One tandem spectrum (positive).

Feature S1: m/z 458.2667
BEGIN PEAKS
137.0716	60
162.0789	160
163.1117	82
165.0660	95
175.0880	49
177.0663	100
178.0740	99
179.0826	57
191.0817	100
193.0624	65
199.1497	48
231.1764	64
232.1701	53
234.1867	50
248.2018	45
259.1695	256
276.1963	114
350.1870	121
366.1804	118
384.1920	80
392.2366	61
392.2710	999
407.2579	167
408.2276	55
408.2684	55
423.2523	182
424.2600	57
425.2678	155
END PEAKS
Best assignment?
Unassigned. tR 71.1 min.

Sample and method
Species: Streptomyces coelicolor
MS platform: Diones UltiMate 3000
Preparation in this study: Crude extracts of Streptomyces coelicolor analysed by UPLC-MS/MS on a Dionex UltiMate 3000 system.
Study: Streptomyces data August 2019
Keywords: Streptomyces
MassIVE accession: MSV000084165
